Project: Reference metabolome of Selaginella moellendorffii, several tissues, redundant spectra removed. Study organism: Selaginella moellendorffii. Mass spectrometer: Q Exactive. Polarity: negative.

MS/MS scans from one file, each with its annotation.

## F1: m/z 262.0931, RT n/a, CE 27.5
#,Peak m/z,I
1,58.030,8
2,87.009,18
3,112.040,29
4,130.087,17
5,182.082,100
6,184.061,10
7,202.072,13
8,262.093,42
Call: Main product ions: 202.072 C8H12NO5-, 184.061 C8H10NO4-, 182.082 C9H12NO3-, 130.087 C6H12NO2-, 112.040 C5H6NO2-, 87.009 C3H3O3-. Best ion formula, uncertain: C10H16NO7-.

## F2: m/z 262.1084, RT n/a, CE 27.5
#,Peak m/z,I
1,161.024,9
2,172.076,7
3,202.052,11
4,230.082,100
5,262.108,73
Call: Fragments: 230.082 C13H12NO3-, 202.052 C11H8NO3-, 172.076 C11H10NO-, 161.024 C9H5O3-. C14H16NO4-; most likely C14H17NO4 as [M-H]-. No structure assigned.
Chance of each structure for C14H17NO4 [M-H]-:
- COC1CCCN1C(=O)C=Cc1ccc(O)c(O)c1 (in silico), p=0.12
- something else, p=0.88

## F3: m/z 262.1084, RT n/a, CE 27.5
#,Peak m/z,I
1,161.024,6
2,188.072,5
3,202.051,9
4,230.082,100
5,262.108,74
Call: Fragment formulas: 230.082 C13H12NO3-, 202.051 C11H8NO3-. C14H16NO4-; most likely C14H17NO4 as [M-H]-. No structure assigned.
Chance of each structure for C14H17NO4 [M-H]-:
- COC1CCCN1C(=O)C=Cc1ccc(O)c(O)c1 (in silico), p=0.12
- something else, p=0.88

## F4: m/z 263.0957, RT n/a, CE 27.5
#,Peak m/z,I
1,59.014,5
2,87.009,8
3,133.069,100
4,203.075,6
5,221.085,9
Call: Fragment formulas: 221.085 C9H17O4S-, 203.075 C9H15O3S-, 133.069 C6H13OS-, 87.009 C3H3O3-, 59.014 C2H3O2-. Composition C11H19O5S-; not identified further.

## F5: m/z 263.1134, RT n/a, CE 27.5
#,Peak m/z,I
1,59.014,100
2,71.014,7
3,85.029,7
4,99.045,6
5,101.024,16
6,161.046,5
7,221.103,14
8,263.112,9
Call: Assigned ions: 221.103 C9H17O6-, 101.024 C4H5O3-, 99.045 C5H7O2-, 85.029 C4H5O2-, 71.014 C3H3O2-, 59.014 C2H3O2-. C11H19O7-; most likely C11H20O7 as [M-H]-. No structure assigned. Class: Organooxygen compounds.
Chance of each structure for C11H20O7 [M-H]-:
- CC(=O)OCC1OC(OC(C)C)C(O)C(O)C1O (in silico), p=0.07
- CCCOC1OC(COC(C)=O)C(O)C(O)C1O (in silico), p=0.05
- something else, p=0.88

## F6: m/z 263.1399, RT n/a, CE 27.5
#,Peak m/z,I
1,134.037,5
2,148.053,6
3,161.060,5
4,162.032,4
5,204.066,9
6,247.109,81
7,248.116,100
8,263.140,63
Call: Fragments: 247.109 C13H15N2O3-, 161.060 C10H9O2-. Level 2: Feruloylputrescine | C14H20N2O3 | [M-H]- | COc1cc(C=CC(=O)NCCCCN)ccc1O No standard was run, so an isomer is possible.

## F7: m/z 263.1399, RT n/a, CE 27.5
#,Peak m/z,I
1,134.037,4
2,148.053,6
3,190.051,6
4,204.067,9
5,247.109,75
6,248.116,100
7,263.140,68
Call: Assigned ions: 247.109 C13H15N2O3-, 204.067 C11H10NO3-, 190.051 C10H8NO3-. Putatively Feruloylputrescine (C14H20N2O3, [M-H]-): COc1cc(C=CC(=O)NCCCCN)ccc1O

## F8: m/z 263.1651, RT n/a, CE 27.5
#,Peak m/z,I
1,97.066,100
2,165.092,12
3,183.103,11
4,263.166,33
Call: Main product ions: 183.103 C10H15O3-, 165.092 C10H13O2-, 97.066 C6H9O-. C16H23O3-; most likely C16H24O3 as [M-H]-. No structure assigned.

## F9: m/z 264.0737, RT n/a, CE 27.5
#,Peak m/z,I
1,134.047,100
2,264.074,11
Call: C10H10N5O4-; most likely C10H11N5O4 as [M-H]-. No structure assigned.
Chance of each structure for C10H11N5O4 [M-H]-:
- 5'-dehydroadenosine, Nc1ncnc2c1ncn2C1OC(C=O)C(O)C1O, p=0.38
- 3'-oxo-adenosine, Nc1ncnc2c1ncn2C1OC(CO)C(=O)C1O, p=0.09
- Adenosine dialdehyde, Nc1ncnc2c1ncn2C(C=O)OC(C=O)CO, p=0.09
- Nc1ncnc2c1ncn2C1OC(CO)C2OOC21, p=0.05
- something else, p=0.39

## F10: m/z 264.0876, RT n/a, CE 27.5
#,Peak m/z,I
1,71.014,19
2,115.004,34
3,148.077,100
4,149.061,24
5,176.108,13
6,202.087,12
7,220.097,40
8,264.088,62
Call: Peaks explained: 220.097 C12H14NO3-, 148.077 C9H10NO-. Composition C13H14NO5-; not identified further.

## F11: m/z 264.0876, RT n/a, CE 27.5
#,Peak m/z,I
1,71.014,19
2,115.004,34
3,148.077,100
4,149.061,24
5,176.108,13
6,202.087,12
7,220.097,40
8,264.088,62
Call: Peaks explained: 220.097 C12H14NO3-, 149.061 C9H9O2-, 148.077 C9H10NO-, 115.004 C4H3O4-. Composition C13H14NO5-; not identified further.

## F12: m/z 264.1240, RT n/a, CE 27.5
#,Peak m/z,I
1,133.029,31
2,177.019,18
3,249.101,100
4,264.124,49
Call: Fragments: 177.019 C9H5O4-, 133.029 C8H5O2-. C14H18NO4-; most likely C14H19NO4 as [M-H]-. No structure assigned.
Chance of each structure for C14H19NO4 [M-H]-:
- COc1cc(C=CC(=O)OCC(C)(C)N)ccc1O (in silico), p=0.15
- something else, p=0.85

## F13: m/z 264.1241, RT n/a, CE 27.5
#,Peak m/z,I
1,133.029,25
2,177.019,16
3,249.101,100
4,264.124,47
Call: Fragment formulas: 177.019 C9H5O4-, 133.029 C8H5O2-. C14H18NO4-; most likely C14H19NO4 as [M-H]-. No structure assigned.
Chance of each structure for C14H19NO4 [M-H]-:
- COc1cc(C=CC(=O)OCC(C)(C)N)ccc1O (in silico), p=0.15
- something else, p=0.85

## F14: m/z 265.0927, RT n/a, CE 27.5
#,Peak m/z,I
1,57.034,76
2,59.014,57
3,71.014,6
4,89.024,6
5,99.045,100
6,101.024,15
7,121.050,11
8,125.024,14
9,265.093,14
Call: Fragments: 101.024 C4H5O3-, 99.045 C5H7O2-, 59.014 C2H3O2-, 57.034 C3H5O-. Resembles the [M+HCOO]- spectrum of N-Acetyl-D-Mannosamine (CC(=O)NC(C=O)C(O)C(O)C(O)CO, m/z 266.0881); the precursor differs by +CH -N. That gives C9H16O6 ([M+HCOO]-). Treat the relationship as a lead only.

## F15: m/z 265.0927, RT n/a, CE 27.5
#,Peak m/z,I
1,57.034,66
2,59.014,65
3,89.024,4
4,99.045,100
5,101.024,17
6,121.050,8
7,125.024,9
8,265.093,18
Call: Main product ions: 99.045 C5H7O2-, 59.014 C2H3O2-, 57.034 C3H5O-. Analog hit: N-Acetyl-D-Mannosamine | CC(=O)NC(C=O)C(O)C(O)C(O)CO | [M+HCOO]- | delta -0.9952 | +CH -N. Ion C10H17O8-, neutral C9H16O6. The link is tentative.

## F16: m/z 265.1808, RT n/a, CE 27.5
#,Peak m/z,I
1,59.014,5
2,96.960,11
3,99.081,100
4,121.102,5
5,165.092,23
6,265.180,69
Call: Fragments: 165.092 C10H13O2-, 121.102 C9H13-, 99.081 C6H11O-, 59.014 C2H3O2-. Composition C16H25O3-; not identified further.

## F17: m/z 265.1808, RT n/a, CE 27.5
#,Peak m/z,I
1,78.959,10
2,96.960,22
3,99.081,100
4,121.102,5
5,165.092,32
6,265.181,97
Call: Composition C16H25O3-; not identified further.

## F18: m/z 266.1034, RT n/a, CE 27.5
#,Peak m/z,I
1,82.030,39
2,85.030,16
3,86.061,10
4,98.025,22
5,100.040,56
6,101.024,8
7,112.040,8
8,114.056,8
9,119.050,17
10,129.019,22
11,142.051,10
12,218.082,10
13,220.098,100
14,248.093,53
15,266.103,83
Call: Peaks explained: 220.098 C12H14NO3-, 100.040 C4H6NO2-. Composition C13H16NO5-; not identified further.

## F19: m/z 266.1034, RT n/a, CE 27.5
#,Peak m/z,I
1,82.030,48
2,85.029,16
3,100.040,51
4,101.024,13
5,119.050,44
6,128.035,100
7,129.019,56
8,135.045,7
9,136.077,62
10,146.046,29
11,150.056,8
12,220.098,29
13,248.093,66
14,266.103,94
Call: Peaks explained: 248.093 C13H14NO4-, 136.077 C8H10NO-, 128.035 C5H6NO3-. Composition C13H16NO5-; not identified further.

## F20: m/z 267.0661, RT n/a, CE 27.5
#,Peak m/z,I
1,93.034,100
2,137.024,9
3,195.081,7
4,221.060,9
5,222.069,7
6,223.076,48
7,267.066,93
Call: Fragment formulas: 223.076 C15H11O2-, 195.081 C14H11O-, 137.024 C7H5O3-, 93.034 C6H5O-. Composition C16H11O4-; not identified further.

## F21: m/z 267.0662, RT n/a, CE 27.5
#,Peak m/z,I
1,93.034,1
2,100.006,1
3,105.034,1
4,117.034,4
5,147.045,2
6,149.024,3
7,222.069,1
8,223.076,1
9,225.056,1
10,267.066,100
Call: Peaks explained: 149.024 C8H5O3-, 147.045 C9H7O2-, 117.034 C8H5O-. Composition C16H11O4-; not identified further.

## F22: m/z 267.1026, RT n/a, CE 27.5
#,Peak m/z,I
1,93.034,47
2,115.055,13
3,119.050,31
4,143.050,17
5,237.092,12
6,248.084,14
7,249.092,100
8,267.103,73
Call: Fragments: 249.092 C17H13O2-, 119.050 C8H7O-, 93.034 C6H5O-. C17H15O3-; most likely C17H16O3 as [M-H]-. No structure assigned.

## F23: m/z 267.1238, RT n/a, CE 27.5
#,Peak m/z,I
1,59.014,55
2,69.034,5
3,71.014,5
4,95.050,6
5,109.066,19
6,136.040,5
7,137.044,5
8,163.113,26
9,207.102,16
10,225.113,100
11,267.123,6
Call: Fragments: 225.113 C12H17O4-, 163.113 C11H15O-, 59.014 C2H3O2-. Composition C14H19O5-; not identified further.

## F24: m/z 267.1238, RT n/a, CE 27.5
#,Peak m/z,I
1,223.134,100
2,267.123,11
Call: Composition C14H19O5-; not identified further.

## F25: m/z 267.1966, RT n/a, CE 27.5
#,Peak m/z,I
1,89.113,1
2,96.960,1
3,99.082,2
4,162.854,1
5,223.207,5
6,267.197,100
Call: Assigned ions: 223.207 C15H27O-, 99.082 C6H11O-. C16H27O3-; most likely C16H28O3 as [M-H]-. No structure assigned.

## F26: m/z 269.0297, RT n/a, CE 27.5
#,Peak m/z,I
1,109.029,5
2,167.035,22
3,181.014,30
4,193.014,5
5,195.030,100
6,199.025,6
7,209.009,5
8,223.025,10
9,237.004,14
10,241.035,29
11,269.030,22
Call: Fragments: 195.030 C9H7O5-, 181.014 C8H5O5-. Composition C11H9O8-; not identified further.

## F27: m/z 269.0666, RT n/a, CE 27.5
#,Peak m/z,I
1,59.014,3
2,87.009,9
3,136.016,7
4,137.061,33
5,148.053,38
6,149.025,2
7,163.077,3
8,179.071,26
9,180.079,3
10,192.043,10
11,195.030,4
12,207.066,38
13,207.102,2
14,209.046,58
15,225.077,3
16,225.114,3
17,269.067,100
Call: Fragment formulas: 209.046 C10H9O5-, 207.066 C11H11O4-, 137.061 C8H9O2-. Composition C12H13O7-; not identified further.

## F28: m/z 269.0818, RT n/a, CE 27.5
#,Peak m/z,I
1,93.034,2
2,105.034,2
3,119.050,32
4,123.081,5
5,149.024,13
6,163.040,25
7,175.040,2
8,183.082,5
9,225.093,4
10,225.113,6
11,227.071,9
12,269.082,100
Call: Fragment formulas: 227.071 C14H11O3-, 163.040 C9H7O3-, 149.024 C8H5O3-, 119.050 C8H7O-. Composition C16H13O4-; not identified further.

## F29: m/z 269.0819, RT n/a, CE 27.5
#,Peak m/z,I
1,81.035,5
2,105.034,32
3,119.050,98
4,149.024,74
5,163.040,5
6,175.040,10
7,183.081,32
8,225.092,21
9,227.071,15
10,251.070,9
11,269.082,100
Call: Assigned ions: 227.071 C14H11O3-, 225.092 C15H13O2-, 183.081 C13H11O-, 149.024 C8H5O3-, 119.050 C8H7O-, 105.034 C7H5O-. Level 3: related to the [M-H]- ion of Naringenin chalcone, O=C(C=Cc1ccc(O)cc1)c1c(O)cc(O)cc1O, with +CH2 -O (-1.9793 Da). Ion C16H13O4-, neutral C16H14O4. The link is tentative.
